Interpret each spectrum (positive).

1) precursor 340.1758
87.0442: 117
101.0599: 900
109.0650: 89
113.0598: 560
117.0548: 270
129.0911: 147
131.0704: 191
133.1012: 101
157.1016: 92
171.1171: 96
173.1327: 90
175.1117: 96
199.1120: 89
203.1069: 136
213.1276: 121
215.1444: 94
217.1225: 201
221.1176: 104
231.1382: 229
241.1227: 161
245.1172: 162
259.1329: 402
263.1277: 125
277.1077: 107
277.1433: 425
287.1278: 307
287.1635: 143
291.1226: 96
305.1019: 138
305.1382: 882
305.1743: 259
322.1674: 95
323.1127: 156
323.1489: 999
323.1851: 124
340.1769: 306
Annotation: Ion formula C17H26NO6+; adduct and structure open. Eluted at 5.5 min.
Peaks: m/z 340.1769 C17H26NO6+ (precursor) | m/z 323.1489 C17H23O6+ loss of NH3 | m/z 305.1382 C17H21O5+ loss of H2O + NH3 | m/z 291.1226 C16H19O5+ loss of CH7NO | m/z 287.1278 C17H19O4+ loss of 2 H2O + NH3 | m/z 277.1433 C16H21O4+ loss of CH5NO2 | m/z 277.1077 C15H17O5+ loss of C2H9NO | m/z 263.1277 C15H19O4+ loss of C2H7NO2 | m/z 259.1329 C16H19O3+ loss of CH7NO3 | m/z 245.1172 C15H17O3+ loss of C2H9NO3 | m/z 241.1227 C16H17O2+ loss of CH9NO4 | m/z 231.1382 C15H19O2+ loss of C2H7NO4 | m/z 221.1176 C13H17O3+ loss of C4H9NO3 | m/z 217.1225 C14H17O2+ loss of C3H9NO4 | m/z 213.1276 C15H17O+ loss of C2H9NO5 | m/z 203.1069 C13H15O2+ loss of C4H11NO4 | m/z 199.1120 C14H15O+ loss of C3H11NO5 | m/z 175.1117 C12H15O+ loss of C5H11NO5 | m/z 173.1327 C13H17+ loss of C4H9NO6 | m/z 171.1171 C13H15+ loss of C4H11NO6 | m/z 157.1016 C12H13+ loss of C5H13NO6 | m/z 133.1012 C10H13+ | m/z 131.0704 C6H11O3+ | m/z 129.0911 C7H13O2+ | m/z 117.0548 C5H9O3+ | m/z 113.0598 C6H9O2+ | m/z 109.0650 C7H9O+ | m/z 101.0599 C5H9O2+ | m/z 87.0442 C4H7O2+

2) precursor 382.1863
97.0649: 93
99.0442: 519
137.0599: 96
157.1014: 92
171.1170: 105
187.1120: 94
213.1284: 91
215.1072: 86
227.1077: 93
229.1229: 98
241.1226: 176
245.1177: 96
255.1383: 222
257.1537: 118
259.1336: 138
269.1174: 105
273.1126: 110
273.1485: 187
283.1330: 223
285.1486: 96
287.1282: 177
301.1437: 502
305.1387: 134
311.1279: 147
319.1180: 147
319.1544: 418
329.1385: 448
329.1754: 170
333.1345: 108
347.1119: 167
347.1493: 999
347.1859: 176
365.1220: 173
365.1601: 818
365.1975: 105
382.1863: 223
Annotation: Ion C19H28NO7+, likely [M+NH4]+ of C19H24O7; structure open. Eluted at 5.5 min.
Peaks: m/z 382.1863 C19H28NO7+ (precursor) | m/z 365.1601 C19H25O7+ loss of NH3 | m/z 347.1493 C19H23O6+ loss of H2O + NH3 | m/z 333.1345 C18H21O6+ loss of CH7NO | m/z 329.1385 C19H21O5+ loss of 2 H2O + NH3 | m/z 319.1544 C18H23O5+ loss of CH5NO2 | m/z 319.1180 C17H19O6+ loss of C2H9NO | m/z 311.1279 C19H19O4+ loss of H9NO3 | m/z 305.1387 C17H21O5+ loss of C2H7NO2 | m/z 301.1437 C18H21O4+ loss of CH7NO3 | m/z 287.1282 C17H19O4+ loss of C2H9NO3 | m/z 285.1486 C18H21O3+ loss of CH7NO4 | m/z 283.1330 C18H19O3+ loss of CH9NO4 | m/z 273.1485 C17H21O3+ loss of C2H7NO4 | m/z 273.1126 C16H17O4+ loss of C3H11NO3 | m/z 269.1174 C17H17O3+ loss of C2H11NO4 | m/z 259.1336 C16H19O3+ loss of C3H9NO4 | m/z 257.1537 C17H21O2+ loss of C2H7NO5 | m/z 255.1383 C17H19O2+ loss of C2H9NO5 | m/z 245.1177 C15H17O3+ loss of C4H11NO4 | m/z 241.1226 C16H17O2+ loss of C3H11NO5 | m/z 229.1229 C15H17O2+ loss of C4H11NO5 | m/z 215.1072 C14H15O2+ loss of C5H13NO5 | m/z 213.1284 C15H17O+ loss of C4H11NO6 | m/z 187.1120 C13H15O+ loss of C6H13NO6 | m/z 171.1170 C13H15+ | m/z 157.1014 C12H13+ | m/z 137.0599 C8H9O2+ | m/z 99.0442 C5H7O2+ | m/z 97.0649 C6H9O+

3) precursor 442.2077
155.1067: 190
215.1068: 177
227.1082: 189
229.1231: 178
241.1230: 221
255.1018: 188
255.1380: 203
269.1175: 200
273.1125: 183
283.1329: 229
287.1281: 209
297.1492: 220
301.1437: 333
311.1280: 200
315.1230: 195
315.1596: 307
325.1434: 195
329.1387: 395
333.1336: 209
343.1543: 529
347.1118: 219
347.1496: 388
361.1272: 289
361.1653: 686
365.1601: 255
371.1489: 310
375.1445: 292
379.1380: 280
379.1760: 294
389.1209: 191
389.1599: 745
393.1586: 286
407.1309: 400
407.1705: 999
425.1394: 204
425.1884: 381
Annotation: Ion C21H32NO9+, likely [M+NH4]+ of C21H28O9; structure open. Eluted at 5.5 min.
Peaks: m/z 407.1705 C21H27O8+ loss of H2O + NH3 | m/z 389.1599 C21H25O7+ loss of 2 H2O + NH3 | m/z 379.1760 C20H27O7+ loss of CH5NO2 | m/z 375.1445 C20H23O7+ loss of CH9NO2 | m/z 371.1489 C21H23O6+ loss of H9NO3 | m/z 365.1601 C19H25O7+ loss of C2H7NO2 | m/z 361.1653 C20H25O6+ loss of CH7NO3 | m/z 347.1496 C19H23O6+ loss of C2H9NO3 | m/z 343.1543 C20H23O5+ loss of CH9NO4 | m/z 333.1336 C18H21O6+ loss of C3H11NO3 | m/z 329.1387 C19H21O5+ loss of C2H11NO4 | m/z 325.1434 C20H21O4+ loss of CH11NO5 | m/z 315.1596 C19H23O4+ loss of C2H9NO5 | m/z 315.1230 C18H19O5+ loss of C3H13NO4 | m/z 311.1280 C19H19O4+ loss of C2H13NO5 | m/z 301.1437 C18H21O4+ loss of C3H11NO5 | m/z 297.1492 C19H21O3+ loss of C2H11NO6 | m/z 283.1329 C18H19O3+ loss of C3H13NO6 | m/z 241.1230 C16H17O2+ | m/z 229.1231 C15H17O2+ | m/z 215.1068 C14H15O2+ | m/z 155.1067 C9H15O2+

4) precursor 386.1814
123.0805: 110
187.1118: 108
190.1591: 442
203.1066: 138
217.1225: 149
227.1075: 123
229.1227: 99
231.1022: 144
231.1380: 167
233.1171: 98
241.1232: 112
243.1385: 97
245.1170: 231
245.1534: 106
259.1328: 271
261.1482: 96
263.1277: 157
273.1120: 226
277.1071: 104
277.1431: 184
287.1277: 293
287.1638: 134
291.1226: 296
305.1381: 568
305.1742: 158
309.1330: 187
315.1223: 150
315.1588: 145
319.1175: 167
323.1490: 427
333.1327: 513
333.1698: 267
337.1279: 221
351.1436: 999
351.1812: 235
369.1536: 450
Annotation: Ion formula C18H28NO8+; adduct and structure open. Eluted at 5.5 min.
Peaks: m/z 351.1436 C18H23O7+ loss of H2O + NH3 | m/z 337.1279 C17H21O7+ loss of CH7NO | m/z 333.1327 C18H21O6+ loss of 2 H2O + NH3 | m/z 323.1490 C17H23O6+ loss of CH5NO2 | m/z 319.1175 C17H19O6+ loss of CH9NO2 | m/z 315.1223 C18H19O5+ loss of H9NO3 | m/z 309.1330 C16H21O6+ loss of C2H7NO2 | m/z 305.1381 C17H21O5+ loss of CH7NO3 | m/z 291.1226 C16H19O5+ loss of C2H9NO3 | m/z 287.1277 C17H19O4+ loss of CH9NO4 | m/z 277.1431 C16H21O4+ loss of C2H7NO4 | m/z 277.1071 C15H17O5+ loss of C3H11NO3 | m/z 273.1120 C16H17O4+ loss of C2H11NO4 | m/z 263.1277 C15H19O4+ loss of C3H9NO4 | m/z 261.1482 C16H21O3+ loss of C2H7NO5 | m/z 259.1328 C16H19O3+ loss of C2H9NO5 | m/z 245.1534 C16H21O2+ loss of C2H7NO6 | m/z 245.1170 C15H17O3+ loss of C3H11NO5 | m/z 243.1385 C16H19O2+ loss of C2H9NO6 | m/z 241.1232 C16H17O2+ loss of C2H11NO6 | m/z 233.1171 C14H17O3+ loss of C4H11NO5 | m/z 231.1380 C15H19O2+ loss of C3H9NO6 | m/z 229.1227 C15H17O2+ loss of C3H11NO6 | m/z 227.1075 C15H15O2+ loss of C3H13NO6 | m/z 217.1225 C14H17O2+ loss of C4H11NO6 | m/z 203.1066 C13H15O2+ loss of C5H13NO6 | m/z 190.1591 C13H20N+ loss of C5H8O8 | m/z 187.1118 C13H15O+ loss of C5H13NO7 | m/z 123.0805 C8H11O+

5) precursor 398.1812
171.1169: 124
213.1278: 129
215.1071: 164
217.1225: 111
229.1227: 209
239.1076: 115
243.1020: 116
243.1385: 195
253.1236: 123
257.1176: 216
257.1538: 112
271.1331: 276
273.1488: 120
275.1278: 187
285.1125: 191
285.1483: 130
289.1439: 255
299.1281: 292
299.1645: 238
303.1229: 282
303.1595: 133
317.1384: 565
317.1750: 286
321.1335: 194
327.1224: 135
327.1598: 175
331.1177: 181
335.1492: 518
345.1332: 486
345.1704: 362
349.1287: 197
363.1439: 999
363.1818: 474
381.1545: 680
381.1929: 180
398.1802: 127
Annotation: Ion C19H28NO8+, likely [M+NH4]+ of C19H24O8; structure open. Eluted at 5.6 min.
Peaks: m/z 398.1802 C19H28NO8+ (precursor) | m/z 381.1545 C19H25O8+ loss of NH3 | m/z 363.1439 C19H23O7+ loss of H2O + NH3 | m/z 349.1287 C18H21O7+ loss of CH7NO | m/z 345.1332 C19H21O6+ loss of 2 H2O + NH3 | m/z 335.1492 C18H23O6+ loss of CH5NO2 | m/z 331.1177 C18H19O6+ loss of CH9NO2 | m/z 327.1224 C19H19O5+ loss of H9NO3 | m/z 321.1335 C17H21O6+ loss of C2H7NO2 | m/z 317.1384 C18H21O5+ loss of CH7NO3 | m/z 303.1595 C18H23O4+ loss of CH5NO4 | m/z 303.1229 C17H19O5+ loss of C2H9NO3 | m/z 299.1281 C18H19O4+ loss of CH9NO4 | m/z 289.1439 C17H21O4+ loss of C2H7NO4 | m/z 285.1483 C18H21O3+ loss of CH7NO5 | m/z 285.1125 C17H17O4+ loss of C2H11NO4 | m/z 275.1278 C16H19O4+ loss of C3H9NO4 | m/z 273.1488 C17H21O3+ loss of C2H7NO5 | m/z 271.1331 C17H19O3+ loss of C2H9NO5 | m/z 257.1538 C17H21O2+ loss of C2H7NO6 | m/z 257.1176 C16H17O3+ loss of C3H11NO5 | m/z 253.1236 C17H17O2+ loss of C2H11NO6 | m/z 243.1385 C16H19O2+ loss of C3H9NO6 | m/z 239.1076 C16H15O2+ loss of C3H13NO6 | m/z 229.1227 C15H17O2+ loss of C4H11NO6 | m/z 217.1225 C14H17O2+ loss of C5H11NO6 | m/z 215.1071 C14H15O2+ loss of C5H13NO6 | m/z 213.1278 C15H17O+ loss of C4H11NO7 | m/z 171.1169 C13H15+

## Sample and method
Source given for the study: Ocean Environmental Samples
MS platform: Q Exactive
Method: Q Exactive
Study: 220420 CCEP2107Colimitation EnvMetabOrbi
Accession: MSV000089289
